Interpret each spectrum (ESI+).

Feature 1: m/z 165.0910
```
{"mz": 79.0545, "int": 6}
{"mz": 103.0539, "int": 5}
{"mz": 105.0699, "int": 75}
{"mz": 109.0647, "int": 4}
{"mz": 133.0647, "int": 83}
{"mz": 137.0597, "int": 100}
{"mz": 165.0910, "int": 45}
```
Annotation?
The ion is C10H13O2+. Class: Phenols. Estimated probability 1.00. Elutes at 8.9 min.
Annotated peaks: 79.0545 C6H7+ loss of C4H6O2; 103.0539 C8H7+ loss of C2H6O2; 105.0699 C8H9+ loss of C2H4O2; 109.0647 C7H9O+ loss of C3H4O; 133.0647 C9H9O+ loss of CH4O; 137.0597 C8H9O2+ loss of C2H4; 165.0910 C10H13O2+ precursor

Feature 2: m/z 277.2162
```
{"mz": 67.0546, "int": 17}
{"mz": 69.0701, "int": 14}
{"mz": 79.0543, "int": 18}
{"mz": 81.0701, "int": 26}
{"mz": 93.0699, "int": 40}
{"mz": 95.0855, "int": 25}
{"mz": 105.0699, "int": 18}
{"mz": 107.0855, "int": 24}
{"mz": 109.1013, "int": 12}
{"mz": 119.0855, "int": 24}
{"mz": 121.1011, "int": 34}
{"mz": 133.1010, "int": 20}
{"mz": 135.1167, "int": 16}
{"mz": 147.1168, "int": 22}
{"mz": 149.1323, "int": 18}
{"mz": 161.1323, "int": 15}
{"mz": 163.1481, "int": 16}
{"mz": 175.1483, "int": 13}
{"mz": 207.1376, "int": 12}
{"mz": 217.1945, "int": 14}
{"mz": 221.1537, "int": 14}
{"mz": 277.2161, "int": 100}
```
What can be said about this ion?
The ion is C18H29O2+. Estimated probability 1.00. Elutes at 8.7 min.
Annotated peaks: 67.0546 C5H7+; 69.0701 C5H9+; 79.0543 C6H7+; 81.0701 C6H9+; 93.0699 C7H9+; 95.0855 C7H11+; 105.0699 C8H9+; 107.0855 C8H11+; 109.1013 C8H13+; 119.0855 C9H11+; 121.1011 C9H13+; 133.1010 C10H13+; 135.1167 C10H15+; 147.1168 C11H15+; 149.1323 C11H17+; 161.1323 C12H17+; 163.1481 C12H19+; 175.1483 C13H19+; 207.1376 C13H19O2+ loss of C5H10; 217.1945 C16H25+ loss of C2H4O2; 221.1537 C14H21O2+ loss of C4H8; 277.2161 C18H29O2+ precursor

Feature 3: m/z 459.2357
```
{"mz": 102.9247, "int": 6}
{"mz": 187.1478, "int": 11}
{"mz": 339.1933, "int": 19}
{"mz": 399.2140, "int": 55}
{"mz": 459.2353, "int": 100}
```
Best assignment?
The ion is C24H36NaO7+. Estimated probability 0.99. Elutes at 8.9 min.
Ranked candidates for C24H36O7 [M+Na]+: CC(=O)OC1CC2C(C)C(=O)C3(C(O)CC4C(C)(C)CCC(OC(C)=O)C4(C)C13)C2O: 0.23; inflexarabdonin A, C=C1C2CC(OC(C)=O)C3C(C2)(CC(O)C2C(C)(C)C(OC(C)=O)CC(O)C23C)C1O: 0.06; other: 0.71
Annotated peaks: 187.1478 C14H19+; 339.1933 C20H28NaO3+; 399.2140 C22H32NaO5+ loss of C2H4O2; 459.2353 C24H36NaO7+ precursor

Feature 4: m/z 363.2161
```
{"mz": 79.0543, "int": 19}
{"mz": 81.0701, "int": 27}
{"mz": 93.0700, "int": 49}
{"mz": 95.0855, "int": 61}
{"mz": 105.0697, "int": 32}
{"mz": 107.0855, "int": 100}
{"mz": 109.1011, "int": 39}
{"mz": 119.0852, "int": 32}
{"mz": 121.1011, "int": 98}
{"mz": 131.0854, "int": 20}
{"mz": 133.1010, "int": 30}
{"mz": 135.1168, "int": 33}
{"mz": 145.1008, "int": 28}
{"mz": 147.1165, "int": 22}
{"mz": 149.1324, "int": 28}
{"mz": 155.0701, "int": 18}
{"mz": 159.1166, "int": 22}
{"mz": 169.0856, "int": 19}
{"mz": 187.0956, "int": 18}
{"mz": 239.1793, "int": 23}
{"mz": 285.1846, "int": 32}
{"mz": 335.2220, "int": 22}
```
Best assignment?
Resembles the [M+H-H2O]+ spectrum of FA 18:3;O (m/z 277.2162); the precursor differs by +C3H2O3. Ion formula C21H31O5+. Treat the relationship as a lead only. Elutes at 9.0 min.
Annotated peaks: 79.0543 C6H7+; 81.0701 C6H9+; 93.0700 C7H9+; 95.0855 C7H11+; 105.0697 C8H9+; 107.0855 C8H11+; 109.1011 C8H13+; 119.0852 C9H11+; 121.1011 C9H13+; 131.0854 C10H11+; 133.1010 C10H13+; 135.1168 C10H15+; 145.1008 C11H13+; 147.1165 C11H15+; 149.1324 C11H17+; 155.0701 C8H11O3+; 159.1166 C12H15+; 169.0856 C9H13O3+

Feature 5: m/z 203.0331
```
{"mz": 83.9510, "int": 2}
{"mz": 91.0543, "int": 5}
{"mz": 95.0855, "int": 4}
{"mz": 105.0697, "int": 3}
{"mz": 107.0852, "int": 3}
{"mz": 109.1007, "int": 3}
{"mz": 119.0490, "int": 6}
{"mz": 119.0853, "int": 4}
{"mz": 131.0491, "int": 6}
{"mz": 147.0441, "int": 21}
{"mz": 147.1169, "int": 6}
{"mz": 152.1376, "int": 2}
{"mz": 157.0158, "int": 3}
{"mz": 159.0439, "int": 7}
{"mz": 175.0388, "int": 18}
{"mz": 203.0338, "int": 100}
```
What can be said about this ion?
C11H7O4+; most likely C11H6O4 as [M+H]+. No structure assigned. Estimated probability 0.94. Elutes at 9.0 min.
Ranked candidates for C11H6O4 [M+H]+: Bergaptol, O=c1ccc2c(O)c3ccoc3cc2o1: 0.10; Isobergaptol, O=c1ccc2c(O)cc3occc3c2o1: 0.09; O=c1ccc2cc3c(cc2o1)OC1OC31: 0.07; Heratomol, O=c1ccc2cc(O)c3occc3c2o1: 0.03; other: 0.71
Annotated peaks: 119.0490 C8H7O+ loss of C3O3; 131.0491 C9H7O+ loss of C2O3; 147.0441 C9H7O2+ loss of C2O2; 159.0439 C10H7O2+ loss of CO2; 175.0388 C10H7O3+ loss of CO; 203.0338 C11H7O4+ precursor

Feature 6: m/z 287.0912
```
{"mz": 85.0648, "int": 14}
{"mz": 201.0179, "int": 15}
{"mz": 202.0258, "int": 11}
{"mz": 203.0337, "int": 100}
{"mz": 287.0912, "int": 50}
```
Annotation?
C16H15O5+; most likely C16H14O5 as [M+H]+. No structure assigned. Estimated probability 0.92. Elutes at 9.0 min.
Ranked candidates: Heraclenin, CC1(C)OC1COc1c2occc2cc2ccc(=O)oc12 as [M+H]+: 0.27; HY-N3480, C=C(C)C(O)COc1c2occc2cc2ccc(=O)oc12 as [M+H]+: 0.07; Heraclenol, CC(C)(O)C(O)COc1c2occc2cc2ccc(=O)oc12 as [M+H-H2O]+: 0.05; other: 0.61
Annotated peaks: 85.0648 C5H9O+; 202.0258 C11H6O4+•; 203.0337 C11H7O4+ loss of C5H8O; 287.0912 C16H15O5+ precursor

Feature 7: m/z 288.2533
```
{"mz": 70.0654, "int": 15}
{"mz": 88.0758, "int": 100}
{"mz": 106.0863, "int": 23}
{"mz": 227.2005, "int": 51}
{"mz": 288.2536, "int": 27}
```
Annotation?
Level 2: Lauryl diethanolamide | C16H33NO3 | [M+H]+ | CCCCCCCCCCCC(=O)N(CCO)CCO Chain isomers are possible. Elutes at 8.7 min.
Annotated peaks: 70.0654 C4H8N+; 88.0758 C4H10NO+; 106.0863 C4H12NO2+; 227.2005 C14H27O2+ loss of C2H7NO; 288.2536 C16H34NO3+ precursor

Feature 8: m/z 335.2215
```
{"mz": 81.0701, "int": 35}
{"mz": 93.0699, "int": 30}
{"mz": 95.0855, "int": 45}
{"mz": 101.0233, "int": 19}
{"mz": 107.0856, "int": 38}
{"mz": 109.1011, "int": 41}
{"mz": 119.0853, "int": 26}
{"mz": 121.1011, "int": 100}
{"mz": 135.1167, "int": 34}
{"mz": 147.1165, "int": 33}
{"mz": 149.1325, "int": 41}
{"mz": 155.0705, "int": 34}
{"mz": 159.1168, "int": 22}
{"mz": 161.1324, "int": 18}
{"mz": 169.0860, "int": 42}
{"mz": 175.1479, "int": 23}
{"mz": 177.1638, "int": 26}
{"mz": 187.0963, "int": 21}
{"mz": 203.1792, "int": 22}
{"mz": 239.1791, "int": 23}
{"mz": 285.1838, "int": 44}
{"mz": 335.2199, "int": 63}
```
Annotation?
The ion is C20H31O4+. Estimated probability 0.99. Elutes at 9.0 min.
Annotated peaks: 81.0701 C6H9+; 93.0699 C7H9+; 95.0855 C7H11+; 101.0233 C4H5O3+; 107.0856 C8H11+; 109.1011 C8H13+; 119.0853 C9H11+; 121.1011 C9H13+; 135.1167 C10H15+; 147.1165 C11H15+; 149.1325 C11H17+; 155.0705 C8H11O3+; 159.1168 C12H15+; 161.1324 C12H17+; 169.0860 C9H13O3+; 175.1479 C13H19+; 177.1638 C13H21+; 187.0963 C9H15O4+; 203.1792 C15H23+; 239.1791 C18H23+ loss of C2H8O4; 285.1838 C19H25O2+ loss of CH6O2; 335.2199 C20H31O4+ precursor

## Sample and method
MS platform: Q Exactive
Preparation in this study: Natural product library plates analysed by LC-MS/MS, Q Exactive, positive ionisation mode.
Material: natural product library plate
Method: Q Exactive, positive mode
Data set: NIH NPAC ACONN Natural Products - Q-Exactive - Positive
